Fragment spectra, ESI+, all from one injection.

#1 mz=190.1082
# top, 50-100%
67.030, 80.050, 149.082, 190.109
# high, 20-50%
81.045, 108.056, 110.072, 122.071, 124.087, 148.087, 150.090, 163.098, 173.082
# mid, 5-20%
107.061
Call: The ion is C9H12N5+. Eluted at 23.1 min.
Assigned peaks: m/z 190.109 C9H12N5+ precursor; m/z 173.082 C9H9N4+; m/z 163.098 C8H11N4+; m/z 150.090 C7H10N4+•; m/z 149.082 C7H9N4+; m/z 148.087 C8H10N3+; m/z 124.087 C6H10N3+; m/z 122.071 C6H8N3+; m/z 110.072 C5H8N3+; m/z 108.056 C5H6N3+; m/z 107.061 C6H7N2+; m/z 81.045 C4H5N2+; m/z 80.050 C5H6N+; m/z 67.030 C3H3N2+

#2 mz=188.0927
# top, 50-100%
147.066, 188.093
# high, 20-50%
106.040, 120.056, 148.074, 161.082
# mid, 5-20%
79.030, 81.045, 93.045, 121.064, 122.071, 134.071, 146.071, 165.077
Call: The ion is C9H10N5+. Eluted at 23.1 min.
Assigned peaks: m/z 188.093 C9H10N5+ precursor; m/z 161.082 C8H9N4+; m/z 148.074 C7H8N4+•; m/z 147.066 C7H7N4+; m/z 146.071 C8H8N3+; m/z 134.071 C7H8N3+; m/z 122.071 C6H8N3+; m/z 121.064 C6H7N3+•; m/z 120.056 C6H6N3+; m/z 106.040 C5H4N3+; m/z 93.045 C5H5N2+; m/z 81.045 C4H5N2+; m/z 79.030 C4H3N2+

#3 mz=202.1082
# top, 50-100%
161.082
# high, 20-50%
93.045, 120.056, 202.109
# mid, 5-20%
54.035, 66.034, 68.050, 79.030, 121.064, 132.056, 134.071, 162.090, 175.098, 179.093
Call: The ion is C10H12N5+. Eluted at 23.2 min.
Assigned peaks: m/z 202.109 C10H12N5+ precursor; m/z 175.098 C9H11N4+; m/z 161.082 C8H9N4+; m/z 134.071 C7H8N3+; m/z 132.056 C7H6N3+; m/z 121.064 C6H7N3+•; m/z 120.056 C6H6N3+; m/z 93.045 C5H5N2+; m/z 79.030 C4H3N2+; m/z 68.050 C4H6N+; m/z 66.034 C4H4N+; m/z 54.035 C3H4N+

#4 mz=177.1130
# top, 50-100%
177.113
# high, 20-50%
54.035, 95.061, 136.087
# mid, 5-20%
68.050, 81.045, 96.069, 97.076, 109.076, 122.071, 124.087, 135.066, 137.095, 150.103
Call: The ion is C9H13N4+. Eluted at 23.2 min.
Assigned peaks: m/z 177.113 C9H13N4+ precursor; m/z 150.103 C8H12N3+; m/z 137.095 C7H11N3+•; m/z 136.087 C7H10N3+; m/z 135.066 C6H7N4+; m/z 124.087 C6H10N3+; m/z 122.071 C6H8N3+; m/z 109.076 C6H9N2+; m/z 97.076 C5H9N2+; m/z 95.061 C5H7N2+; m/z 81.045 C4H5N2+; m/z 68.050 C4H6N+; m/z 54.035 C3H4N+

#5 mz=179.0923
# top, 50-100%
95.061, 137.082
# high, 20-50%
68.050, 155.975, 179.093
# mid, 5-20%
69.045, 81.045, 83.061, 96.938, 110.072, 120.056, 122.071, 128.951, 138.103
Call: The ion is C8H11N4O+. Eluted at 23.2 min.
Assigned peaks: m/z 179.093 C8H11N4O+ precursor; m/z 137.082 C6H9N4+; m/z 122.071 C6H8N3+; m/z 120.056 C6H6N3+; m/z 110.072 C5H8N3+; m/z 95.061 C5H7N2+; m/z 83.061 C4H7N2+; m/z 81.045 C4H5N2+; m/z 69.045 C3H5N2+; m/z 68.050 C4H6N+

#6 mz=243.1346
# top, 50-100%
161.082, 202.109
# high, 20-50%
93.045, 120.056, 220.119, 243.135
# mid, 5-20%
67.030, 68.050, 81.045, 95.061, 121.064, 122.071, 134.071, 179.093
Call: The ion is C12H15N6+. This ion alone may not settle the call. Eluted at 23.2 min.
Assigned peaks: m/z 243.135 C12H15N6+ precursor; m/z 202.109 C10H12N5+; m/z 161.082 C8H9N4+; m/z 134.071 C7H8N3+; m/z 122.071 C6H8N3+; m/z 121.064 C6H7N3+•; m/z 120.056 C6H6N3+; m/z 95.061 C5H7N2+; m/z 93.045 C5H5N2+; m/z 81.045 C4H5N2+; m/z 68.050 C4H6N+; m/z 67.030 C3H3N2+

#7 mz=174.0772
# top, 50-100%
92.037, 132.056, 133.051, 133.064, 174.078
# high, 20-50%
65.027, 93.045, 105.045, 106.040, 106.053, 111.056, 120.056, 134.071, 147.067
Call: The ion is C8H8N5+. Eluted at 23.2 min.
Assigned peaks: m/z 174.078 C8H8N5+ precursor; m/z 147.067 C7H7N4+; m/z 134.071 C7H8N3+; m/z 133.064 C7H7N3+•; m/z 133.051 C6H5N4+; m/z 132.056 C7H6N3+; m/z 120.056 C6H6N3+; m/z 106.053 C6H6N2+•; m/z 106.040 C5H4N3+; m/z 105.045 C6H5N2+; m/z 93.045 C5H5N2+; m/z 92.037 C5H4N2+•; m/z 65.027 C4H3N+•

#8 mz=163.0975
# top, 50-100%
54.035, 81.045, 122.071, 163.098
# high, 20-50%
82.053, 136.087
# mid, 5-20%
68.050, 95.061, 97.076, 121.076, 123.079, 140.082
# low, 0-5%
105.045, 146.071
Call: The ion is C8H11N4+. Eluted at 23.2 min.
Assigned peaks: m/z 163.098 C8H11N4+ precursor; m/z 146.071 C8H8N3+; m/z 136.087 C7H10N3+; m/z 123.079 C6H9N3+•; m/z 122.071 C6H8N3+; m/z 121.076 C7H9N2+; m/z 105.045 C6H5N2+; m/z 97.076 C5H9N2+; m/z 95.061 C5H7N2+; m/z 81.045 C4H5N2+; m/z 68.050 C4H6N+; m/z 54.035 C3H4N+

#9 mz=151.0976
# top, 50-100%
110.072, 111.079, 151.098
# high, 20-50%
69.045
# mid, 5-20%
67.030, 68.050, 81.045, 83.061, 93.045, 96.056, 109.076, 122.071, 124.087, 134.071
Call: The ion is C7H11N4+. Eluted at 23.2 min.
Assigned peaks: m/z 151.098 C7H11N4+ precursor; m/z 134.071 C7H8N3+; m/z 124.087 C6H10N3+; m/z 122.071 C6H8N3+; m/z 110.072 C5H8N3+; m/z 109.076 C6H9N2+; m/z 96.056 C4H6N3+; m/z 93.045 C5H5N2+; m/z 83.061 C4H7N2+; m/z 81.045 C4H5N2+; m/z 69.045 C3H5N2+; m/z 68.050 C4H6N+; m/z 67.030 C3H3N2+

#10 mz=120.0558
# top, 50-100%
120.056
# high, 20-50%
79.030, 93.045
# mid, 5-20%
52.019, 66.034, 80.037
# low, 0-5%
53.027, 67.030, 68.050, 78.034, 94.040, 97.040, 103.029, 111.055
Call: The ion is C6H6N3+. Eluted at 23.2 min.
Assigned peaks: m/z 120.056 C6H6N3+ precursor; m/z 93.045 C5H5N2+; m/z 80.037 C4H4N2+•; m/z 79.030 C4H3N2+; m/z 67.030 C3H3N2+; m/z 66.034 C4H4N+; m/z 52.019 C3H2N+

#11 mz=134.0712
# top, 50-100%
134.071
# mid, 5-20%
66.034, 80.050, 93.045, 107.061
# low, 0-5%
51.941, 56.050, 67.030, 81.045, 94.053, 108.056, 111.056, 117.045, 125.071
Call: The ion is C7H8N3+. Eluted at 23.2 min.
Assigned peaks: m/z 134.071 C7H8N3+ precursor; m/z 117.045 C7H5N2+; m/z 108.056 C5H6N3+; m/z 107.061 C6H7N2+; m/z 94.053 C5H6N2+•; m/z 93.045 C5H5N2+; m/z 81.045 C4H5N2+; m/z 80.050 C5H6N+; m/z 67.030 C3H3N2+; m/z 66.034 C4H4N+; m/z 56.050 C3H6N+

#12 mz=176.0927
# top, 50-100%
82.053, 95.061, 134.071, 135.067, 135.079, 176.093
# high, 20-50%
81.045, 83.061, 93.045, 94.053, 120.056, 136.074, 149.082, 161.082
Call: The ion is C8H10N5+. Eluted at 23.2 min.
Assigned peaks: m/z 176.093 C8H10N5+ precursor; m/z 149.082 C7H9N4+; m/z 136.074 C6H8N4+•; m/z 135.079 C7H9N3+•; m/z 135.067 C6H7N4+; m/z 134.071 C7H8N3+; m/z 120.056 C6H6N3+; m/z 95.061 C5H7N2+; m/z 94.053 C5H6N2+•; m/z 93.045 C5H5N2+; m/z 83.061 C4H7N2+; m/z 81.045 C4H5N2+

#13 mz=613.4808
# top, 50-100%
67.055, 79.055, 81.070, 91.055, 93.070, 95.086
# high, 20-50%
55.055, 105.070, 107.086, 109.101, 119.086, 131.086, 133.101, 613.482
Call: C39H65O5+; most likely C39H64O5 as [M+H]+. No structure assigned. Likely class: Glycerolipids. Eluted at 23.2 min.
Assigned peaks: m/z 613.482 C39H65O5+ precursor; m/z 133.101 C10H13+; m/z 131.086 C10H11+; m/z 119.086 C9H11+; m/z 109.101 C8H13+; m/z 107.086 C8H11+; m/z 105.070 C8H9+; m/z 95.086 C7H11+; m/z 93.070 C7H9+; m/z 91.055 C7H7+; m/z 81.070 C6H9+; m/z 79.055 C6H7+; m/z 67.055 C5H7+; m/z 55.055 C4H7+

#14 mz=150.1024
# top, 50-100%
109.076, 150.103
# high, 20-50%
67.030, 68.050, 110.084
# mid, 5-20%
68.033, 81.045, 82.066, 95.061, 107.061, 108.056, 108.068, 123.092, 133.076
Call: The ion is C8H12N3+. Eluted at 23.2 min.
Assigned peaks: m/z 150.103 C8H12N3+ precursor; m/z 133.076 C8H9N2+; m/z 123.092 C7H11N2+; m/z 109.076 C6H9N2+; m/z 108.068 C6H8N2+•; m/z 108.056 C5H6N3+; m/z 107.061 C6H7N2+; m/z 95.061 C5H7N2+; m/z 82.066 C5H8N+; m/z 81.045 C4H5N2+; m/z 68.050 C4H6N+; m/z 67.030 C3H3N2+

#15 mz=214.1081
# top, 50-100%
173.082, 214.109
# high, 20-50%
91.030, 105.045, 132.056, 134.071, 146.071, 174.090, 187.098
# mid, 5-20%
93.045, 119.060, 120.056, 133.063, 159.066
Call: The ion is C11H12N5+. Eluted at 23.2 min.
Assigned peaks: m/z 214.109 C11H12N5+ precursor; m/z 187.098 C10H11N4+; m/z 174.090 C9H10N4+•; m/z 173.082 C9H9N4+; m/z 159.066 C8H7N4+; m/z 146.071 C8H8N3+; m/z 134.071 C7H8N3+; m/z 133.063 C7H7N3+•; m/z 132.056 C7H6N3+; m/z 120.056 C6H6N3+; m/z 119.060 C7H7N2+; m/z 105.045 C6H5N2+; m/z 93.045 C5H5N2+; m/z 91.030 C5H3N2+

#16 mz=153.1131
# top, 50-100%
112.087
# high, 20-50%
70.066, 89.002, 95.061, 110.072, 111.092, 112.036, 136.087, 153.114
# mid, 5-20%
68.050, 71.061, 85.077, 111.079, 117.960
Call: The ion is C7H13N4+. Eluted at 23.2 min.
Assigned peaks: m/z 153.114 C7H13N4+ precursor; m/z 136.087 C7H10N3+; m/z 112.087 C5H10N3+; m/z 111.092 C6H11N2+; m/z 110.072 C5H8N3+; m/z 95.061 C5H7N2+; m/z 85.077 C4H9N2+; m/z 71.061 C3H7N2+; m/z 70.066 C4H8N+; m/z 68.050 C4H6N+

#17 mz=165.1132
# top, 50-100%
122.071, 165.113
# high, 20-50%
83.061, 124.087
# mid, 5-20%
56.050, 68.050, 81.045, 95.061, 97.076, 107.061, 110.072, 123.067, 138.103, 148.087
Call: The ion is C8H13N4+. Eluted at 23.2 min.
Assigned peaks: m/z 165.113 C8H13N4+ precursor; m/z 148.087 C8H10N3+; m/z 138.103 C7H12N3+; m/z 124.087 C6H10N3+; m/z 123.067 C5H7N4+; m/z 122.071 C6H8N3+; m/z 110.072 C5H8N3+; m/z 107.061 C6H7N2+; m/z 97.076 C5H9N2+; m/z 95.061 C5H7N2+; m/z 83.061 C4H7N2+; m/z 81.045 C4H5N2+; m/z 68.050 C4H6N+; m/z 56.050 C3H6N+

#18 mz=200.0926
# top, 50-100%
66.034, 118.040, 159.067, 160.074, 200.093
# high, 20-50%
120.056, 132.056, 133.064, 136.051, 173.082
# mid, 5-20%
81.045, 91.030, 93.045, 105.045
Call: The ion is C10H10N5+. Eluted at 23.2 min.
Assigned peaks: m/z 200.093 C10H10N5+ precursor; m/z 173.082 C9H9N4+; m/z 160.074 C8H8N4+•; m/z 159.067 C8H7N4+; m/z 133.064 C7H7N3+•; m/z 132.056 C7H6N3+; m/z 120.056 C6H6N3+; m/z 118.040 C6H4N3+; m/z 105.045 C6H5N2+; m/z 93.045 C5H5N2+; m/z 91.030 C5H3N2+; m/z 81.045 C4H5N2+; m/z 66.034 C4H4N+

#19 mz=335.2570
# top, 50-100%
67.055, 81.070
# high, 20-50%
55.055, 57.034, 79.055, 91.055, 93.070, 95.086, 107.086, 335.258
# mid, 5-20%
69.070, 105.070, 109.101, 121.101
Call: The ion is C21H35O3+. Eluted at 23.3 min.
Assigned peaks: m/z 335.258 C21H35O3+ precursor; m/z 121.101 C9H13+; m/z 109.101 C8H13+; m/z 107.086 C8H11+; m/z 105.070 C8H9+; m/z 95.086 C7H11+; m/z 93.070 C7H9+; m/z 91.055 C7H7+; m/z 81.070 C6H9+; m/z 79.055 C6H7+; m/z 69.070 C5H9+; m/z 67.055 C5H7+; m/z 57.034 C3H5O+; m/z 55.055 C4H7+

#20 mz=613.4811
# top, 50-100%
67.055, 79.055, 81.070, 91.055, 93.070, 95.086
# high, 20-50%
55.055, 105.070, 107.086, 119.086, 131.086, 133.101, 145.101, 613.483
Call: C39H65O5+; most likely C39H64O5 as [M+H]+. No structure assigned. Likely class: Glycerolipids. Eluted at 23.4 min.
Assigned peaks: m/z 613.483 C39H65O5+ precursor; m/z 145.101 C11H13+; m/z 133.101 C10H13+; m/z 131.086 C10H11+; m/z 119.086 C9H11+; m/z 107.086 C8H11+; m/z 105.070 C8H9+; m/z 95.086 C7H11+; m/z 93.070 C7H9+; m/z 91.055 C7H7+; m/z 81.070 C6H9+; m/z 79.055 C6H7+; m/z 67.055 C5H7+; m/z 55.055 C4H7+

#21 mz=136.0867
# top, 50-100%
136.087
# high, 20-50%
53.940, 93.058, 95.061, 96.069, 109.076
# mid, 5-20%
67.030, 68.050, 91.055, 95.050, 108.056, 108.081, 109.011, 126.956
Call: The ion is C7H10N3+. Eluted at 23.4 min.
Assigned peaks: m/z 136.087 C7H10N3+ precursor; m/z 109.076 C6H9N2+; m/z 108.056 C5H6N3+; m/z 95.061 C5H7N2+; m/z 93.058 C6H7N+•; m/z 68.050 C4H6N+; m/z 67.030 C3H3N2+

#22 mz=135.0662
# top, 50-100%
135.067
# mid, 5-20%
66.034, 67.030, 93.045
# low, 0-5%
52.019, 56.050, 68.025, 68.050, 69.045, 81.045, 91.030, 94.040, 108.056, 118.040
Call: C6H7N4+; most likely C6H6N4 as [M+H]+. No structure assigned. Eluted at 23.5 min.
Assigned peaks: m/z 135.067 C6H7N4+ precursor; m/z 118.040 C6H4N3+; m/z 108.056 C5H6N3+; m/z 94.040 C4H4N3+; m/z 93.045 C5H5N2+; m/z 91.030 C5H3N2+; m/z 81.045 C4H5N2+; m/z 69.045 C3H5N2+; m/z 68.050 C4H6N+; m/z 67.030 C3H3N2+; m/z 66.034 C4H4N+; m/z 52.019 C3H2N+
Ranked candidates for C6H6N4 [M+H]+: (4-methylpyrimidin-2-yl)cyanamide, Cc1ccnc(NC#N)n1, p=13%; 2,5-dimethylimidazo[4,5-d]imidazole, CC1=NC2=NC(C)=NC2=N1, p=4%; not listed, p=83%

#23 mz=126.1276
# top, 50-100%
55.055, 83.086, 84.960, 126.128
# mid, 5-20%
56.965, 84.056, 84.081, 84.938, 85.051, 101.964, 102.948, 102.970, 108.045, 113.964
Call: The ion is C8H16N+. Eluted at 23.6 min.
Assigned peaks: m/z 126.128 C8H16N+ precursor; m/z 84.081 C5H10N+; m/z 83.086 C6H11+; m/z 55.055 C4H7+

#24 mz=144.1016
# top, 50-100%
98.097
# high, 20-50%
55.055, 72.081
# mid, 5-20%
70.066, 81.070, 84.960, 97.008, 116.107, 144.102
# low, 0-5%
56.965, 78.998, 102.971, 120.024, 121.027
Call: The ion is C7H14NO2+. Eluted at 23.6 min.
Assigned peaks: m/z 144.102 C7H14NO2+ precursor; m/z 116.107 C6H14NO+; m/z 98.097 C6H12N+; m/z 81.070 C6H9+; m/z 72.081 C4H10N+; m/z 70.066 C4H8N+; m/z 55.055 C4H7+

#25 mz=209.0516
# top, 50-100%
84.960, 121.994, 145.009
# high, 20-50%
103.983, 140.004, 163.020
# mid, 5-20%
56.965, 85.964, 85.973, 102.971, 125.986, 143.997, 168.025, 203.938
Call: Unknown. Eluted at 23.6 min.

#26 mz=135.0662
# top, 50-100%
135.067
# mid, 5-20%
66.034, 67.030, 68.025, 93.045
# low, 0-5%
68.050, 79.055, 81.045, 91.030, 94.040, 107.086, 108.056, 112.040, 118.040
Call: C6H7N4+; most likely C6H6N4 as [M+H]+. No structure assigned. Eluted at 23.7 min.
Assigned peaks: m/z 135.067 C6H7N4+ precursor; m/z 118.040 C6H4N3+; m/z 108.056 C5H6N3+; m/z 94.040 C4H4N3+; m/z 93.045 C5H5N2+; m/z 91.030 C5H3N2+; m/z 81.045 C4H5N2+; m/z 68.050 C4H6N+; m/z 67.030 C3H3N2+; m/z 66.034 C4H4N+
Ranked candidates for C6H6N4 [M+H]+: (4-methylpyrimidin-2-yl)cyanamide, Cc1ccnc(NC#N)n1, p=13%; 2,5-dimethylimidazo[4,5-d]imidazole, CC1=NC2=NC(C)=NC2=N1, p=4%; not listed, p=83%

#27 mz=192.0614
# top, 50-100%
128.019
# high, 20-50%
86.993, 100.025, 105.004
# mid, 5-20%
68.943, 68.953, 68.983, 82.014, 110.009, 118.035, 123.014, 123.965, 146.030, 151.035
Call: Unassigned. Eluted at 23.7 min.

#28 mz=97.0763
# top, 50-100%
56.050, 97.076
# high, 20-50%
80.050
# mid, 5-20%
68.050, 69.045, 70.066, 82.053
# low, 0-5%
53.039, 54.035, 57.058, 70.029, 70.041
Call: The ion is C5H9N2+. Eluted at 23.7 min.
Assigned peaks: m/z 97.076 C5H9N2+ precursor; m/z 80.050 C5H6N+; m/z 70.066 C4H8N+; m/z 69.045 C3H5N2+; m/z 68.050 C4H6N+; m/z 56.050 C3H6N+

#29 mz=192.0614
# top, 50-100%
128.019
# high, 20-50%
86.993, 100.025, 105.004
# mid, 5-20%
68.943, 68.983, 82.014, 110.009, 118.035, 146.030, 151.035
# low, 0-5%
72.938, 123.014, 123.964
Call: Unassigned. Eluted at 23.9 min.

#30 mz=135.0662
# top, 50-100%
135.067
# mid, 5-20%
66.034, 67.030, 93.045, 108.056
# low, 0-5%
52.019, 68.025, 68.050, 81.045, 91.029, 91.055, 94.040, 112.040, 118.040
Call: C6H7N4+; most likely C6H6N4 as [M+H]+. No structure assigned. Eluted at 23.9 min.
Assigned peaks: m/z 135.067 C6H7N4+ precursor; m/z 118.040 C6H4N3+; m/z 108.056 C5H6N3+; m/z 94.040 C4H4N3+; m/z 93.045 C5H5N2+; m/z 91.029 C5H3N2+; m/z 81.045 C4H5N2+; m/z 68.050 C4H6N+; m/z 67.030 C3H3N2+; m/z 66.034 C4H4N+; m/z 52.019 C3H2N+
Ranked candidates for C6H6N4 [M+H]+: (4-methylpyrimidin-2-yl)cyanamide, Cc1ccnc(NC#N)n1, p=13%; 2,5-dimethylimidazo[4,5-d]imidazole, CC1=NC2=NC(C)=NC2=N1, p=4%; not listed, p=83%

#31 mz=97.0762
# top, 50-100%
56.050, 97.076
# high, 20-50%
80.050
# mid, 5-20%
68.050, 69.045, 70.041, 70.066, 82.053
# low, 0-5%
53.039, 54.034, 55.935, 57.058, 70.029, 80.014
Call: The ion is C5H9N2+. Eluted at 23.9 min.
Assigned peaks: m/z 97.076 C5H9N2+ precursor; m/z 80.050 C5H6N+; m/z 70.066 C4H8N+; m/z 69.045 C3H5N2+; m/z 68.050 C4H6N+; m/z 56.050 C3H6N+; m/z 54.034 C3H4N+; m/z 53.039 C4H5+

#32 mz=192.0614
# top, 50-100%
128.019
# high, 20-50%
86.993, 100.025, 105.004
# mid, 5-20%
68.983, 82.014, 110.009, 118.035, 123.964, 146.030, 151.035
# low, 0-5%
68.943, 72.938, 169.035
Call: No confident match or formula. Eluted at 24.1 min.

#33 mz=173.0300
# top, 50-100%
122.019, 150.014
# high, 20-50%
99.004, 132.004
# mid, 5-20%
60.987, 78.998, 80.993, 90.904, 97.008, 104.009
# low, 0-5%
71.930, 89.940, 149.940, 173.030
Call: No confident match or formula. Eluted at 24.2 min.

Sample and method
Organism or sample type: Arabidopsis thaliana
Acquired on: Q Exactive
Method: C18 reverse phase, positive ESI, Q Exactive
Material: leaves
Treatment: wounding
Extract: methanol-water (1:1)
Setting: ambient light
Time: 3 h after wounding
Genotype: sulfotransferase 2a mutant
Study: Athaliana WT mutant 0-6h positive mode
